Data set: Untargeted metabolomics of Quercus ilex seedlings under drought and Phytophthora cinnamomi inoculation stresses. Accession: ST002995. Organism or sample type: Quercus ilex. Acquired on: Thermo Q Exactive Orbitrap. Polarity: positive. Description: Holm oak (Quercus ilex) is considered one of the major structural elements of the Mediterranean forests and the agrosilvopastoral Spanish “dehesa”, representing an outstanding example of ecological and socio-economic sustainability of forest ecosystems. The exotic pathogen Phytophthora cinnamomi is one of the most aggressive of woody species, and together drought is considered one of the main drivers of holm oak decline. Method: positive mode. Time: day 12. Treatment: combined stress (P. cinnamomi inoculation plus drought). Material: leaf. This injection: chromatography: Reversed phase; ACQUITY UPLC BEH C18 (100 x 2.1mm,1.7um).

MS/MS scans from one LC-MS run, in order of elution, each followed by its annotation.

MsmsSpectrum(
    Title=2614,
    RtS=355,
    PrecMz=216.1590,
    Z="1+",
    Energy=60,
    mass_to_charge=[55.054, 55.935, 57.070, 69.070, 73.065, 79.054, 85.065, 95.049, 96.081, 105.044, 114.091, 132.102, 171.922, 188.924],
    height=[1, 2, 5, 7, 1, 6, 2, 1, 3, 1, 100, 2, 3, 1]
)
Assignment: Level 2: C11H21NO3 | [M+H]+ | CCCCC(=O)NCCCCCC(=O)O

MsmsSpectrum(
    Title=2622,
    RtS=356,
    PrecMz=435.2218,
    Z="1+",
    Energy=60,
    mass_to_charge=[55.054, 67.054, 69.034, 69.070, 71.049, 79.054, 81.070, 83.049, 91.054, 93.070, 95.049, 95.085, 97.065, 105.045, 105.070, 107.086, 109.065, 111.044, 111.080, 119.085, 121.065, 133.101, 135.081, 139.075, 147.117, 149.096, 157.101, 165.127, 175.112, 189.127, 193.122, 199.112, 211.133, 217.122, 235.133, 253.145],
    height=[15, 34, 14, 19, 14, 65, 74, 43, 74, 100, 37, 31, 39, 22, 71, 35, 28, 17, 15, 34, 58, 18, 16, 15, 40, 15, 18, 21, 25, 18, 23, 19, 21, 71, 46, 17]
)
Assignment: Likely formula C20H34O10 ([M+H]+, ion C20H35O10+).

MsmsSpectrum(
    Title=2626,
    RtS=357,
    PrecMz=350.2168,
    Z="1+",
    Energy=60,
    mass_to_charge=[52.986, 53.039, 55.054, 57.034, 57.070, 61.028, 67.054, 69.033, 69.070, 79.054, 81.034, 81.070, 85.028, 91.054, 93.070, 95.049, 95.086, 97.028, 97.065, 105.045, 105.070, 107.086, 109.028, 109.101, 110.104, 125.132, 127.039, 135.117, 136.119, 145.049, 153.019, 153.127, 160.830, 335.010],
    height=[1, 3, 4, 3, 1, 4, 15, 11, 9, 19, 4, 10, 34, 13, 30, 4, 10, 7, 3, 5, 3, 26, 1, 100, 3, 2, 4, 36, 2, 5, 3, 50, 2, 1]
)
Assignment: Likely formula C16H28O7 ([M+NH4]+, ion C16H32NO7+). Likely class: Prenol lipids.

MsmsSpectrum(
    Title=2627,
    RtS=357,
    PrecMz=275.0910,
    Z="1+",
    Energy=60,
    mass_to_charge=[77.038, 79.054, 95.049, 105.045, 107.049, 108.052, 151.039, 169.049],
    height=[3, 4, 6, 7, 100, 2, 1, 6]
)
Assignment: [M+H]+, C15H14O5, O=C(CCc1ccc(O)cc1)c1c(O)cc(O)cc1O, phloretin [level 2]. Compound class: Phenylpropanoids and polyketides / Linear 1,3-diarylpropanoids.

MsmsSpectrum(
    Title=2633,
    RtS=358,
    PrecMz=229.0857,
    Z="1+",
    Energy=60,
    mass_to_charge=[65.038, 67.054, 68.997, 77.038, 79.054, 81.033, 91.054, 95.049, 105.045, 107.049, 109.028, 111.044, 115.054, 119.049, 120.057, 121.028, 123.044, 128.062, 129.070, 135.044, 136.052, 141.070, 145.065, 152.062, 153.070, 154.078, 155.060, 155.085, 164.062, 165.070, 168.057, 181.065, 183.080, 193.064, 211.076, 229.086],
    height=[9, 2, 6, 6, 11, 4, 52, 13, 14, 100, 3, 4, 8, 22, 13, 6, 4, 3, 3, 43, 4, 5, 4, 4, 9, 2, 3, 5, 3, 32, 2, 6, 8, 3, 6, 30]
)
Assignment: Composition C14H13O3+; not identified further. Likely class: Stilbenes.

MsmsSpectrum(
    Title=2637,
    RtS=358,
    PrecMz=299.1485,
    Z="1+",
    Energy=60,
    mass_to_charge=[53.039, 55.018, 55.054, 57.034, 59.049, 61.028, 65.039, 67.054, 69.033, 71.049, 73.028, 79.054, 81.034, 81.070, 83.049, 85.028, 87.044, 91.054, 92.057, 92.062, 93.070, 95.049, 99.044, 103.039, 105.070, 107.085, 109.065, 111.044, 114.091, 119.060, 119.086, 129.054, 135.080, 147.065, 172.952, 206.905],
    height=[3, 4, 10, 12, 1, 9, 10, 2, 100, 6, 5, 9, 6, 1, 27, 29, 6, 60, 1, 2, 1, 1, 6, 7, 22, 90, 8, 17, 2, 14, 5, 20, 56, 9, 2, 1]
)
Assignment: Likely formula C15H22O6 ([M+H]+, ion C15H23O6+).

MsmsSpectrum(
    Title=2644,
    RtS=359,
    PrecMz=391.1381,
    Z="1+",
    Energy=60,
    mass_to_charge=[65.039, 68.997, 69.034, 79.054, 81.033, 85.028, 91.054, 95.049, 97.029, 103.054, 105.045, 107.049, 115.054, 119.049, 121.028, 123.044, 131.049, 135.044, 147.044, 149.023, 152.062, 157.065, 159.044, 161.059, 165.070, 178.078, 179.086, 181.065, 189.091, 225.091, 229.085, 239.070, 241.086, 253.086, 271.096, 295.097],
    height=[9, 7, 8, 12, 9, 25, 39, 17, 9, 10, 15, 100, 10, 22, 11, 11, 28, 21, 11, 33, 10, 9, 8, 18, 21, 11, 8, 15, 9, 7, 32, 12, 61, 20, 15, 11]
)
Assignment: [M+H]+ of C20H22O8: Piceid, OCC1OC(Oc2cc(O)cc(C=Cc3ccc(O)cc3)c2)C(O)C(O)C1O, or an isomer much like it. Likely class: Stilbenes.
Structure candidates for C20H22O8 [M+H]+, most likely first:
  Piceid, OCC1OC(Oc2cc(O)cc(C=Cc3ccc(O)cc3)c2)C(O)C(O)C1O 0.18
  Oc1ccc(C=Cc2cc(O)cc(OCC3OC(O)C(O)C(O)C3O)c2)cc1 0.03
  none of these 0.79

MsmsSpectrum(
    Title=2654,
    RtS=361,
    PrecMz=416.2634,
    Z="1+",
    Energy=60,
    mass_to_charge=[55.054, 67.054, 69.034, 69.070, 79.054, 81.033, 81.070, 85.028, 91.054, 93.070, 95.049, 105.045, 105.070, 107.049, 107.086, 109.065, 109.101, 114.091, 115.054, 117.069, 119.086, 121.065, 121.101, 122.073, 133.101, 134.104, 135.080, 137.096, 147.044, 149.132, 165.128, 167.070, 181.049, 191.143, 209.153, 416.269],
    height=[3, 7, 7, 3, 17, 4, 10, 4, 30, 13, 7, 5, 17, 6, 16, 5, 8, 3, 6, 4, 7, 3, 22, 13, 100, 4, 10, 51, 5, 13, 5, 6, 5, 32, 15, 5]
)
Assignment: Likely formula C21H34O7 ([M+NH4]+, ion C21H38NO7+).

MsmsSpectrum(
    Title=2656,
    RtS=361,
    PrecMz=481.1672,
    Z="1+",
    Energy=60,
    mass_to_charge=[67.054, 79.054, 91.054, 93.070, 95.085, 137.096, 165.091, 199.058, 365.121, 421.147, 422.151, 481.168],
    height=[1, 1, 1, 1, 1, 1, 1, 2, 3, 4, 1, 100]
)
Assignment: Likely formula C21H30O11 ([M+Na]+, ion C21H30NaO11+).
Structure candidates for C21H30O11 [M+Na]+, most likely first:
  COC(=O)CC(C)(O)CC(=O)OCC1OC(OCCc2ccc(O)cc2)C(O)C(O)C1O (in silico) 0.14
  CC(=O)OCC(OC(C)=O)C1OC(OC(C)=O)C(OC(C)=O)C2OC3(CCCCC3)OC12 0.04
  COC1CC(=O)OC(C=CC(CC(OC(C)=O)C(C)OC(C)=O)OC(C)=O)C1OC(C)=O 0.04
  none of these 0.78

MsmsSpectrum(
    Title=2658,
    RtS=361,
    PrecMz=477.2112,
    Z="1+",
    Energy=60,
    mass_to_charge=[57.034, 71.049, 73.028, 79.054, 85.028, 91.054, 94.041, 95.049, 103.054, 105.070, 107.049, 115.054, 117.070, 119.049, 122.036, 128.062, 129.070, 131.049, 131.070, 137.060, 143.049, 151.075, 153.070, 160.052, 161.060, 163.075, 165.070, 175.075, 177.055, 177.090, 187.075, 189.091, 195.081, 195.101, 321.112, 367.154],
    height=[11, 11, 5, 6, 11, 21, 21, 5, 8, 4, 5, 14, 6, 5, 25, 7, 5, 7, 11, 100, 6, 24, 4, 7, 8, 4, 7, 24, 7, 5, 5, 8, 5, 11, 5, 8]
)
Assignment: Likely formula C25H32O9 ([M+H]+, ion C25H33O9+).

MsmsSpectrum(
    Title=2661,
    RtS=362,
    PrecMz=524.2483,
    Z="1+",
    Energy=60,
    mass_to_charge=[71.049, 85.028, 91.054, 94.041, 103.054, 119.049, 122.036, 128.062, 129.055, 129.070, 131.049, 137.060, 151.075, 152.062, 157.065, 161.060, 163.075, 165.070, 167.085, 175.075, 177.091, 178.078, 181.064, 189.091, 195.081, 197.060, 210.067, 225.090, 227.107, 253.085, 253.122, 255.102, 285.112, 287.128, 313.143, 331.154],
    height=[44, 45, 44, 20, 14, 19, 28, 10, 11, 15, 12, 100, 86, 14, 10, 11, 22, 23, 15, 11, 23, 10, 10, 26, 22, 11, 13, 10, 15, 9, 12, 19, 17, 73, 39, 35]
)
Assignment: Formula C26H34O10, ion [M+NH4]+. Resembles Icariside E4 (COc1cc(C2Oc3c(OC)cc(CCCO)cc3C2CO)ccc1OC1OC(C)C(O)C(O)C1O) but not peak for peak; possibly an isomer. Compound class: 2-arylbenzofuran flavonoids.

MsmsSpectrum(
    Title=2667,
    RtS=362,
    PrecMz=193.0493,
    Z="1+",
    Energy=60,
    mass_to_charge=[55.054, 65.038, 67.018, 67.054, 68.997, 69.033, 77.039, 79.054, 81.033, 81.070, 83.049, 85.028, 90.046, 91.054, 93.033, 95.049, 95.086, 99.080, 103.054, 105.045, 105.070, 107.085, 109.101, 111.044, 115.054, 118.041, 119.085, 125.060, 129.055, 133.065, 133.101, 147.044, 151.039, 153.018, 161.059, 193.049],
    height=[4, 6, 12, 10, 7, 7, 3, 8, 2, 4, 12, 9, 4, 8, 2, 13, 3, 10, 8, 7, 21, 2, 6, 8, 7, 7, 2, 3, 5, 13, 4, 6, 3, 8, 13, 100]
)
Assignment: Likely formula C10H8O4 ([M+H]+, ion C10H9O4+).
Structure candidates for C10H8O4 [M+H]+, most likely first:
  Noreugenin, Cc1cc(=O)c2c(O)cc(O)cc2o1 0.34
  none of these 0.66

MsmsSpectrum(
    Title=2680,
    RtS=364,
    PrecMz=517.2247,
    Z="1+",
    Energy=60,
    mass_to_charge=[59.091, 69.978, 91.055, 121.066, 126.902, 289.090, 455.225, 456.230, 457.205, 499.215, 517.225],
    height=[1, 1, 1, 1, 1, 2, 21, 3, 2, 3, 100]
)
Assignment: Likely formula C22H38O12 ([M+Na]+, ion C22H38NaO12+).

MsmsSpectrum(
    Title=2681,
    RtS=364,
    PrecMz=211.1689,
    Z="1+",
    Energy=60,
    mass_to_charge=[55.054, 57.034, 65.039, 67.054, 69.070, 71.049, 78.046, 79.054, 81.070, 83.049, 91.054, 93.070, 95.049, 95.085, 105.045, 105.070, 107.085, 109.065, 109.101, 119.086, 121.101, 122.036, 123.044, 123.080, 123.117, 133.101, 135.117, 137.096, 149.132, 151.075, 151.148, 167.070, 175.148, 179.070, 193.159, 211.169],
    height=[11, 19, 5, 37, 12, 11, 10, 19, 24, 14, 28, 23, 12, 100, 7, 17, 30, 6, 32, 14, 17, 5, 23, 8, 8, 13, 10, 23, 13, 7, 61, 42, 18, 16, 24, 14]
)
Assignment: Composition C13H23O2+; not identified further.

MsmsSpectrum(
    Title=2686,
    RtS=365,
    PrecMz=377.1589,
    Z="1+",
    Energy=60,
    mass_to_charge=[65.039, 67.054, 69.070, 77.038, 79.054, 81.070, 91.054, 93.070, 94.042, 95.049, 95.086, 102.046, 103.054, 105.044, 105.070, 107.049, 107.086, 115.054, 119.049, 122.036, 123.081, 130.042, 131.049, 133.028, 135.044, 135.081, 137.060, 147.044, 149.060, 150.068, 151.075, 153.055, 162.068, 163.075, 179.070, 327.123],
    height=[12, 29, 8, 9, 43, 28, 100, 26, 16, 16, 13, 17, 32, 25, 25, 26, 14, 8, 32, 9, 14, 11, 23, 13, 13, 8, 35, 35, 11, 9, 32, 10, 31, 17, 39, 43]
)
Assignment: Composition C20H25O7+; not identified further.

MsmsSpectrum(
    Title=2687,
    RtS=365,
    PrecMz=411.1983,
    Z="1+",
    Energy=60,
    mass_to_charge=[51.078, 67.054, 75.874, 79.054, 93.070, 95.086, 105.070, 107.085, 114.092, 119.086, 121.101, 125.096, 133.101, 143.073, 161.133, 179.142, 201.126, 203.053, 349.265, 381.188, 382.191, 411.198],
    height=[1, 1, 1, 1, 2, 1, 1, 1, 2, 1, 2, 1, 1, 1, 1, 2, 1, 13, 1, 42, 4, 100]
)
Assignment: Likely formula C19H32O8 ([M+Na]+, ion C19H32NaO8+).

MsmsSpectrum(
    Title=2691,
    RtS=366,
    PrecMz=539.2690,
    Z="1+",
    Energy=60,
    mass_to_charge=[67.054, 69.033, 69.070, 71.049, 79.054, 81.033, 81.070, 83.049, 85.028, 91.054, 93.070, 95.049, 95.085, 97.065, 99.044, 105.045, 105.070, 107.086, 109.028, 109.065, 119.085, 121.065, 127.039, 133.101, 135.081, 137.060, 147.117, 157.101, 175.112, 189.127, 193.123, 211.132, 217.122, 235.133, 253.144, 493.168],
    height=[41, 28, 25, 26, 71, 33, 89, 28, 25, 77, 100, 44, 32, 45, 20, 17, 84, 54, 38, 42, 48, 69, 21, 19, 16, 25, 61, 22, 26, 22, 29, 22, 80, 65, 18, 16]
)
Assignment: Best ion formula, uncertain: C24H43O13+.

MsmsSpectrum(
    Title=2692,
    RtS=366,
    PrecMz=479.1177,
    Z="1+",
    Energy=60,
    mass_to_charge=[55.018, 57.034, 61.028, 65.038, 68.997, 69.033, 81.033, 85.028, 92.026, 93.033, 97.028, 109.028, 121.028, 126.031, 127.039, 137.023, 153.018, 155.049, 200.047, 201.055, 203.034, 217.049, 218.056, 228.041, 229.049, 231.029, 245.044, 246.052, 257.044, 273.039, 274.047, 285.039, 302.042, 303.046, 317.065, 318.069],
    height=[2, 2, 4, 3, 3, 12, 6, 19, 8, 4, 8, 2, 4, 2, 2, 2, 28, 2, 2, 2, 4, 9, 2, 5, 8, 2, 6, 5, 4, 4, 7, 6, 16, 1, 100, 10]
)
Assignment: Neutral formula C22H22O12 ([M+H]+); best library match Isorhamnetin-3-O-glucoside, SMILES COc1cc(-c2oc3cc(O)cc(O)c3c(=O)c2OC2OC(CO)C(O)C(O)C2O)ccc1O. Stereochemistry is not determined. (Flavonoids)
